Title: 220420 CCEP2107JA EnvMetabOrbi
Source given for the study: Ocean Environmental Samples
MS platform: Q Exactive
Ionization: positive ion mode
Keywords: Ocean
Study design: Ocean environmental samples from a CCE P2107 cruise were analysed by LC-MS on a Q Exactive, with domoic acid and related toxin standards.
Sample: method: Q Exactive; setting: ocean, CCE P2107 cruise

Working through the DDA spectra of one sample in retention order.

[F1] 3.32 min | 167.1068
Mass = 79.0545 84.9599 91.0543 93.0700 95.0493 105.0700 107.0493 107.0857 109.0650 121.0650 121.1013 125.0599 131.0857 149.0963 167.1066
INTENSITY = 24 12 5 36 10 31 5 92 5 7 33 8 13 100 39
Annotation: The ion is C10H15O2+.
Fragment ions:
  79.0545: C6H7+ (C4H8O2 lost)
  91.0543: C7H7+ (C3H8O2 lost)
  93.0700: C7H9+ (C3H6O2 lost)
  95.0493: C6H7O+ (C4H8O lost)
  105.0700: C8H9+ (C2H6O2 lost)
  107.0493: C7H7O+ (C3H8O lost)
  107.0857: C8H11+ (C2H4O2 lost)
  109.0650: C7H9O+ (C3H6O lost)
  121.0650: C8H9O+ (C2H6O lost)
  121.1013: C9H13+ (CH2O2 lost)
  125.0599: C7H9O2+ (C3H6 lost)
  131.0857: C10H11+ (2 H2O lost)
  149.0963: C10H13O+ (H2O lost)
  167.1066: C10H15O2+ precursor

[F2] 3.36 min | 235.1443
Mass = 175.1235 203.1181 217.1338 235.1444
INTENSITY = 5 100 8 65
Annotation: Likely formula C13H18N2O2 ([M+H]+, ion C13H19N2O2+).
Fragment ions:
  175.1235: C11H15N2+ (C2H4O2 lost)
  203.1181: C12H15N2O+ (CH4O lost)
  217.1338: C13H17N2O+ (H2O lost)
  235.1444: C13H19N2O2+ precursor

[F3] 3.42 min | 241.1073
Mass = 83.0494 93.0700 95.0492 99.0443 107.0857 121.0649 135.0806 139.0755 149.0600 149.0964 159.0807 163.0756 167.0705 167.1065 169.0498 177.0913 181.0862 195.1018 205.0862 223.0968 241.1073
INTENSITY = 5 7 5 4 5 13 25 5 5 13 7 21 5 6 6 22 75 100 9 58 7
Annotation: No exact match. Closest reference: 7,8-dihydroxy-3,5,7-trimethyl-8,8a-dihydro-1H-isochromen-6(7H)-one, CC1=CC2=C(C)C(=O)C(C)(O)C(O)C2CO1 ([M+H]+ 225.1121), shifted by +15.9949 (+O). Ion C12H17O5+, neutral C12H16O5. The link is tentative.
Fragment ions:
  93.0700: C7H9+
  95.0492: C6H7O+
  107.0857: C8H11+
  121.0649: C8H9O+
  135.0806: C9H11O+
  139.0755: C8H11O2+
  149.0600: C9H9O2+ (C3H8O3 lost)
  149.0964: C10H13O+ (C2H4O4 lost)
  159.0807: C11H11O+ (CH6O4 lost)
  163.0756: C10H11O2+ (C2H6O3 lost)
  167.1065: C10H15O2+ (C2H2O3 lost)
  177.0913: C11H13O2+ (CH2O2 + H2O lost)
  181.0862: C10H13O3+ (C2H4O2 lost)
  195.1018: C11H15O3+ (CH2O2 lost)
  205.0862: C12H13O3+ (2 H2O lost)
  223.0968: C12H15O4+ (H2O lost)
  241.1073: C12H17O5+ precursor

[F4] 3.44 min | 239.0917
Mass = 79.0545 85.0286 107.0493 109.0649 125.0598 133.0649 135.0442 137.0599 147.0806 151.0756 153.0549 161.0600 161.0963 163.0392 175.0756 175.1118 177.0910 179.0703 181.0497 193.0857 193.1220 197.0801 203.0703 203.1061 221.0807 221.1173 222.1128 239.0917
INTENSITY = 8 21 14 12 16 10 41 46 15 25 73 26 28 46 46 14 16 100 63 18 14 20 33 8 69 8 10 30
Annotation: The ion is C12H15O5+.
Fragment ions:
  79.0545: C6H7+
  85.0286: C4H5O2+
  107.0493: C7H7O+
  109.0649: C7H9O+
  125.0598: C7H9O2+
  133.0649: C9H9O+
  135.0442: C8H7O2+
  137.0599: C8H9O2+
  147.0806: C10H11O+ (C2H4O4 lost)
  151.0756: C9H11O2+ (C3H4O3 lost)
  153.0549: C8H9O3+ (C4H6O2 lost)
  161.0600: C10H9O2+ (C2H6O3 lost)
  161.0963: C11H13O+ (CH2O4 lost)
  163.0392: C9H7O3+ (C3H8O2 lost)
  175.0756: C11H11O2+ (CH2O2 + H2O lost)
  177.0910: C11H13O2+ (CH2O3 lost)
  179.0703: C10H11O3+ (C2H4O2 lost)
  181.0497: C9H9O4+ (C3H6O lost)
  193.0857: C11H13O3+ (CH2O2 lost)
  197.0801: C10H13O4+ (C2H2O lost)
  203.0703: C12H11O3+ (2 H2O lost)
  221.0807: C12H13O4+ (H2O lost)
  239.0917: C12H15O5+ precursor

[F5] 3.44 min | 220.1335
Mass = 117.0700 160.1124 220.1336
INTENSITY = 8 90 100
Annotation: The ion is C13H18NO2+.
Fragment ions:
  117.0700: C9H9+
  160.1124: C11H14N+ (C2H4O2 lost)
  220.1336: C13H18NO2+ precursor
Chance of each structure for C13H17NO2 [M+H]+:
  methyl (2S,5R)-5-benzylpyrrolidine-2-carboxylate, COC(=O)C1CCC(Cc2ccccc2)N1 0.30
  methyl 6-phenylpiperidine-2-carboxylate, COC(=O)C1CCCC(c2ccccc2)N1 0.03
  other 0.67

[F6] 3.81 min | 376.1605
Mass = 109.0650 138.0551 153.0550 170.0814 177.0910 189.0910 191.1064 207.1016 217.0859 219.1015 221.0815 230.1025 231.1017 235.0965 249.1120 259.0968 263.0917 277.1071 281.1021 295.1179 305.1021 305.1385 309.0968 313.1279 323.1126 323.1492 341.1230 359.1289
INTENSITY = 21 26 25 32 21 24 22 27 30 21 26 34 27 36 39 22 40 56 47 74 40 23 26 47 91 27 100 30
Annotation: The ion is C16H26NO9+.
Fragment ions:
  109.0650: C7H9O+
  153.0550: C8H9O3+
  170.0814: C8H12NO3+
  177.0910: C11H13O2+
  189.0910: C12H13O2+
  191.1064: C12H15O2+
  207.1016: C12H15O3+
  217.0859: C13H13O3+
  219.1015: C13H15O3+
  230.1025: C10H16NO5+
  231.1017: C14H15O3+
  235.0965: C13H15O4+
  249.1120: C14H17O4+
  259.0968: C15H15O4+
  263.0917: C14H15O5+
  277.1071: C15H17O5+ (CH9NO4 lost)
  281.1021: C14H17O6+ (C2H9NO3 lost)
  295.1179: C15H19O6+ (CH7NO3 lost)
  305.1021: C16H17O6+ (H9NO3 lost)
  309.0968: C15H17O7+ (CH9NO2 lost)
  313.1279: C15H21O7+ (CH5NO2 lost)
  323.1126: C16H19O7+ (2 H2O + NH3 lost)
  341.1230: C16H21O8+ (H2O + NH3 lost)

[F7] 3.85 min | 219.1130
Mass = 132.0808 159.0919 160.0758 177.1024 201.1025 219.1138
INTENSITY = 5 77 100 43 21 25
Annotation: Likely formula C12H14N2O2 ([M+H]+, ion C12H15N2O2+). Class: Indoles and derivatives.
Fragment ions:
  132.0808: C9H10N+ (C3H5NO2 lost)
  159.0919: C10H11N2+ (C2H4O2 lost)
  160.0758: C10H10NO+ (C2H5NO lost)
  177.1024: C10H13N2O+ (C2H2O lost)
  201.1025: C12H13N2O+ (H2O lost)
  219.1138: C12H15N2O2+ precursor
Chance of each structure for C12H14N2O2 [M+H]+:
  N-Acetylserotonin, CC(=O)NCCc1c[nH]c2ccc(O)cc12 0.11
  3a-acetoxyl-1,2,3,3a,8,8a-hexahydropyrrolo-[2,3-b]indol, CC(=O)OC12CCNC1Nc1ccccc12 0.03
  other 0.86

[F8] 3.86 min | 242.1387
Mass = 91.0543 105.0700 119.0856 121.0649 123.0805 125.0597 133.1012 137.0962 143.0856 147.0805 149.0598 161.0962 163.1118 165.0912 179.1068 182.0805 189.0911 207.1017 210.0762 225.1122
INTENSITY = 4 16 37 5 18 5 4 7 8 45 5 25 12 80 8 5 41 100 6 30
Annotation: Likely formula C12H16O4 ([M+NH4]+, ion C12H20NO4+).
Fragment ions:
  91.0543: C7H7+
  105.0700: C8H9+
  119.0856: C9H11+
  121.0649: C8H9O+
  123.0805: C8H11O+
  125.0597: C7H9O2+
  133.1012: C10H13+
  137.0962: C9H13O+
  143.0856: C11H11+ (CH9NO4 lost)
  147.0805: C10H11O+ (C2H9NO3 lost)
  149.0598: C9H9O2+ (C3H11NO2 lost)
  161.0962: C11H13O+ (CH7NO3 lost)
  163.1118: C11H15O+ (CH5NO3 lost)
  165.0912: C10H13O2+ (C2H7NO2 lost)
  179.1068: C11H15O2+ (CH5NO2 lost)
  182.0805: C9H12NO3+ (C3H8O lost)
  189.0911: C12H13O2+ (2 H2O + NH3 lost)
  207.1017: C12H15O3+ (H2O + NH3 lost)
  225.1122: C12H17O4+ (NH3 lost)

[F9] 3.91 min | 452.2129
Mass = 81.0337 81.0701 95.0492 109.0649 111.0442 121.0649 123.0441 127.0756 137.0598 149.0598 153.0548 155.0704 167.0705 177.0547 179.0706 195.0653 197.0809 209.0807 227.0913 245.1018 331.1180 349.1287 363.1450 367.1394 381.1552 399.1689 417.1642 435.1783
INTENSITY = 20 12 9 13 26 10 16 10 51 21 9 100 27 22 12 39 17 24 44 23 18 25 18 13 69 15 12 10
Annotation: Likely formula C19H30O11 ([M+NH4]+, ion C19H34NO11+).
Fragment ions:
  81.0337: C5H5O+
  81.0701: C6H9+
  95.0492: C6H7O+
  109.0649: C7H9O+
  111.0442: C6H7O2+
  121.0649: C8H9O+
  123.0441: C7H7O2+
  127.0756: C7H11O2+
  137.0598: C8H9O2+
  149.0598: C9H9O2+
  153.0548: C8H9O3+
  155.0704: C8H11O3+
  167.0705: C9H11O3+
  177.0547: C10H9O3+
  179.0706: C10H11O3+
  195.0653: C10H11O4+
  197.0809: C10H13O4+
  209.0807: C11H13O4+
  227.0913: C11H15O5+
  245.1018: C11H17O6+
  349.1287: C18H21O7+
  363.1450: C19H23O7+ (H11NO4 lost)
  367.1394: C18H23O8+ (CH11NO3 lost)
  381.1552: C19H25O8+ (H9NO3 lost)

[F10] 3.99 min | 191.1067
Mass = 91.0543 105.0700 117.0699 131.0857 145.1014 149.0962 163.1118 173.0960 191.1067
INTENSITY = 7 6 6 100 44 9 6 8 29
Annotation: The ion is C12H15O2+.
Fragment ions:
  91.0543: C7H7+
  105.0700: C8H9+ (C4H6O2 lost)
  117.0699: C9H9+ (C3H6O2 lost)
  131.0857: C10H11+ (C2H4O2 lost)
  145.1014: C11H13+ (CH2O2 lost)
  149.0962: C10H13O+ (C2H2O lost)
  163.1118: C11H15O+ (CO lost)
  173.0960: C12H13O+ (H2O lost)
  191.1067: C12H15O2+ precursor

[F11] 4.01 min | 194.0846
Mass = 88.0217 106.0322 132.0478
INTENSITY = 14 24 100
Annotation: Likely formula C7H15NO3S ([M+H]+, ion C7H16NO3S+).
Fragment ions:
  88.0217: C3H6NS+
  106.0322: C3H8NOS+ (C4H8O2 lost)
  132.0478: C5H10NOS+ (C2H6O2 lost)

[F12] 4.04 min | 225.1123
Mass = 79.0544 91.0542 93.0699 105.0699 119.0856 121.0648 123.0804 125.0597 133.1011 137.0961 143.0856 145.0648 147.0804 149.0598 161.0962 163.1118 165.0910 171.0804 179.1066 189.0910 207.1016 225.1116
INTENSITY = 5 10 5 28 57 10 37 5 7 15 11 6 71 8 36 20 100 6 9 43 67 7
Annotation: The ion is C12H17O4+.
Fragment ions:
  79.0544: C6H7+
  91.0542: C7H7+
  93.0699: C7H9+
  105.0699: C8H9+
  119.0856: C9H11+
  121.0648: C8H9O+
  123.0804: C8H11O+
  125.0597: C7H9O2+
  133.1011: C10H13+ (C2H4O4 lost)
  137.0961: C9H13O+ (C3H4O3 lost)
  143.0856: C11H11+ (CH6O4 lost)
  145.0648: C10H9O+ (C2H8O3 lost)
  147.0804: C10H11O+ (C2H6O3 lost)
  149.0598: C9H9O2+ (C3H8O2 lost)
  161.0962: C11H13O+ (CH2O2 + H2O lost)
  163.1118: C11H15O+ (CH2O3 lost)
  165.0910: C10H13O2+ (C2H4O2 lost)
  171.0804: C12H11O+ (3 H2O lost)
  179.1066: C11H15O2+ (CH2O2 lost)
  189.0910: C12H13O2+ (2 H2O lost)
  207.1016: C12H15O3+ (H2O lost)
  225.1116: C12H17O4+ precursor

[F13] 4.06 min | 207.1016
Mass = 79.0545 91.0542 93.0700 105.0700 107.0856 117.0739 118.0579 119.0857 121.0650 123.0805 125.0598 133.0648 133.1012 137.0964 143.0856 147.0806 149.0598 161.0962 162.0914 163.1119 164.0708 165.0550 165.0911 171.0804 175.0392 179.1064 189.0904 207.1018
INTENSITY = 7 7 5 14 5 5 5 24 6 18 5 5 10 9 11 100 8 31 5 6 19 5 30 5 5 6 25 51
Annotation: The ion is C12H15O3+.
Fragment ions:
  79.0545: C6H7+
  91.0542: C7H7+
  93.0700: C7H9+
  105.0700: C8H9+
  107.0856: C8H11+
  119.0857: C9H11+ (C3H4O3 lost)
  121.0650: C8H9O+ (C4H6O2 lost)
  123.0805: C8H11O+ (C4H4O2 lost)
  125.0598: C7H9O2+ (C5H6O lost)
  133.0648: C9H9O+ (C3H6O2 lost)
  133.1012: C10H13+ (C2H2O3 lost)
  137.0964: C9H13O+ (C3H2O2 lost)
  143.0856: C11H11+ (CH2O2 + H2O lost)
  147.0806: C10H11O+ (C2H4O2 lost)
  149.0598: C9H9O2+ (C3H6O lost)
  161.0962: C11H13O+ (CH2O2 lost)
  163.1119: C11H15O+ (CO2 lost)
  165.0550: C9H9O3+ (C3H6 lost)
  165.0911: C10H13O2+ (C2H2O lost)
  171.0804: C12H11O+ (2 H2O lost)
  179.1064: C11H15O2+ (CO lost)
  189.0904: C12H13O2+ (H2O lost)
  207.1018: C12H15O3+ precursor

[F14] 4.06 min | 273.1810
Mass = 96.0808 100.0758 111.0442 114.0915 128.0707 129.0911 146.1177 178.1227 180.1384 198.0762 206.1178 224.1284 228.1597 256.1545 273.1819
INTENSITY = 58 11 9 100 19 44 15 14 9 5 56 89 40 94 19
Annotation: Likely formula C13H24N2O4 ([M+H]+, ion C13H25N2O4+). Class: Fatty Acyls.
Fragment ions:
  96.0808: C6H10N+
  100.0758: C5H10NO+
  111.0442: C6H7O2+
  114.0915: C6H12NO+
  128.0707: C6H10NO2+
  129.0911: C7H13O2+
  146.1177: C7H16NO2+
  178.1227: C11H16NO+ (C2H9NO3 lost)
  180.1384: C11H18NO+ (C2H7NO3 lost)
  206.1178: C12H16NO2+ (CH9NO2 lost)
  224.1284: C12H18NO3+ (CH7NO lost)
  228.1597: C12H22NO3+ (CH3NO lost)
  256.1545: C13H22NO4+ (NH3 lost)
  273.1819: C13H25N2O4+ precursor
Chance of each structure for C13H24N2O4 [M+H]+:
  COC(=O)CCCCCNC(=O)CCCCC(N)=O (in silico) 0.19
  other 0.81

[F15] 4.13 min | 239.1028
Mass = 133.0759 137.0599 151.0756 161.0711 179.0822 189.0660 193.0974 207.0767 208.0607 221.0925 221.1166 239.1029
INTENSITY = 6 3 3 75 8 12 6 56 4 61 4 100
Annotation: Likely formula C11H14N2O4 ([M+H]+, ion C11H15N2O4+).
Fragment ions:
  133.0759: C8H9N2+
  137.0599: C8H9O2+
  151.0756: C9H11O2+ (C2H4N2O2 lost)
  161.0711: C9H9N2O+ (C2H6O3 lost)
  179.0822: C9H11N2O2+ (C2H4O2 lost)
  189.0660: C10H9N2O2+ (CH6O2 lost)
  193.0974: C10H13N2O2+ (CH2O2 lost)
  207.0767: C10H11N2O3+ (CH4O lost)
  208.0607: C10H10NO4+ (CH5N lost)
  221.0925: C11H13N2O3+ (H2O lost)
  239.1029: C11H15N2O4+ precursor
Chance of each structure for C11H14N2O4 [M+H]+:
  3-[5-(3-methoxy-3-oxopropyl)pyrazin-2-yl]propanoic acid, COC(=O)CCc1cnc(CCC(=O)O)cn1 0.18
  other 0.82

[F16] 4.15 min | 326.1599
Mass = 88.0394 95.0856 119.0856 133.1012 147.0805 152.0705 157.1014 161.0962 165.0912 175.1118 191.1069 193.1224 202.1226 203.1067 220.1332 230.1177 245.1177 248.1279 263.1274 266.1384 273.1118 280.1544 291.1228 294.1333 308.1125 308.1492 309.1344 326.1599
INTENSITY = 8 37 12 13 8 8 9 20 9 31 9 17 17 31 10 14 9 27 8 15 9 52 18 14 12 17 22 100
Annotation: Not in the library, but it fragments like 3-Pyrrolidineacetic acid, 2-carboxy-4-[(1Z,3E,5R)-5-carboxy-1-methyl-1,3-hexadien-1-yl]-, (2S,3S,4S)- (CC(=CC=CC(C)C(=O)O)C1CNC(C(=O)O)C1CC(=O)O) offset by +14.0157 = +CH2. So [M+H]+ of C16H23NO6. The formula is firmer than the structure.
Fragment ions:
  88.0394: C3H6NO2+
  95.0856: C7H11+
  119.0856: C9H11+
  133.1012: C10H13+
  147.0805: C10H11O+
  152.0705: C8H10NO2+
  157.1014: C12H13+
  161.0962: C11H13O+
  165.0912: C10H13O2+
  175.1118: C12H15O+
  191.1069: C12H15O2+
  193.1224: C12H17O2+
  202.1226: C13H16NO+
  203.1067: C13H15O2+
  220.1332: C13H18NO2+
  230.1177: C14H16NO2+ (C2H8O4 lost)
  245.1177: C15H17O3+ (CH7NO3 lost)
  248.1279: C14H18NO3+ (C2H6O3 lost)
  266.1384: C14H20NO4+ (C2H4O2 lost)
  280.1544: C15H22NO4+ (CH2O2 lost)
  294.1333: C15H20NO5+ (CH4O lost)
  308.1492: C16H22NO5+ (H2O lost)
  326.1599: C16H24NO6+ precursor

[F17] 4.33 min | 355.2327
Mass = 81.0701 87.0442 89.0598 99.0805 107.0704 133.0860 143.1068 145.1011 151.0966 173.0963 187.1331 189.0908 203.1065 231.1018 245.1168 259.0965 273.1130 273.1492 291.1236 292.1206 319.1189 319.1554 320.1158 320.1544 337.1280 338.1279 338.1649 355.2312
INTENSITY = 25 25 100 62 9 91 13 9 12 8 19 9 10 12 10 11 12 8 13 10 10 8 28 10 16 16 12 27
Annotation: Likely formula C16H34O8 ([M+H]+, ion C16H35O8+).
Fragment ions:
  81.0701: C6H9+
  87.0442: C4H7O2+
  89.0598: C4H9O2+
  99.0805: C6H11O+
  107.0704: C4H11O3+
  133.0860: C6H13O3+
  143.1068: C8H15O2+
  145.1011: C11H13+
  151.0966: C6H15O4+
  173.0963: C12H13O+
  187.1331: C10H19O3+
  189.0908: C12H13O2+
  355.2312: C16H35O8+ precursor

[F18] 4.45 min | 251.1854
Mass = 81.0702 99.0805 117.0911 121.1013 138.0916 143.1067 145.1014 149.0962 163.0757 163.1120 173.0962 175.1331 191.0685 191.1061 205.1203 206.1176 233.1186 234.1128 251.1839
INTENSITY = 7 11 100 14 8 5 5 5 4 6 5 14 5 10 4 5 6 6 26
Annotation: Likely formula C12H26O5 ([M+H]+, ion C12H27O5+). Class: Organooxygen compounds.
Fragment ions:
  81.0702: C6H9+
  99.0805: C6H11O+
  117.0911: C6H13O2+
  121.1013: C9H13+
  149.0962: C10H13O+
  163.1120: C11H15O+ (CH12O4 lost)
  175.1331: C9H19O3+ (C3H8O2 lost)
  251.1839: C12H27O5+ precursor

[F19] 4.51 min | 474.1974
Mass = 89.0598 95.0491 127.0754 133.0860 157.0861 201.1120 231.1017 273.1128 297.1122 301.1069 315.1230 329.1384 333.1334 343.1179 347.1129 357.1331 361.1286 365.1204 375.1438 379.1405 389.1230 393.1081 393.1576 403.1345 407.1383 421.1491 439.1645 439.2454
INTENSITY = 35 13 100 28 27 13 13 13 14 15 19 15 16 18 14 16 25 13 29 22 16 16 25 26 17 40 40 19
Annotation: Likely formula C21H28O11 ([M+NH4]+, ion C21H32NO11+).
Fragment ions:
  89.0598: C4H9O2+
  95.0491: C6H7O+
  127.0754: C7H11O2+
  133.0860: C6H13O3+
  157.0861: C8H13O3+
  201.1120: C10H17O4+
  231.1017: C14H15O3+
  297.1122: C18H17O4+
  315.1230: C18H19O5+
  329.1384: C19H21O5+
  333.1334: C18H21O6+
  343.1179: C19H19O6+
  347.1129: C18H19O7+
  357.1331: C20H21O6+
  361.1286: C19H21O7+
  375.1438: C20H23O7+ (CH9NO4 lost)
  389.1230: C20H21O8+ (CH11NO3 lost)
  421.1491: C21H25O9+ (2 H2O + NH3 lost)

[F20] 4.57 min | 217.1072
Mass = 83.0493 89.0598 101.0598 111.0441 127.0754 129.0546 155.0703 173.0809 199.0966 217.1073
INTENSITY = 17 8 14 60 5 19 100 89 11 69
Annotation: The ion is C10H17O5+.
Fragment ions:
  83.0493: C5H7O+
  89.0598: C4H9O2+
  101.0598: C5H9O2+
  111.0441: C6H7O2+
  127.0754: C7H11O2+ (C3H6O3 lost)
  129.0546: C6H9O3+ (C4H8O2 lost)
  155.0703: C8H11O3+ (C2H6O2 lost)
  173.0809: C8H13O4+ (C2H4O lost)
  199.0966: C10H15O4+ (H2O lost)
  217.1073: C10H17O5+ precursor
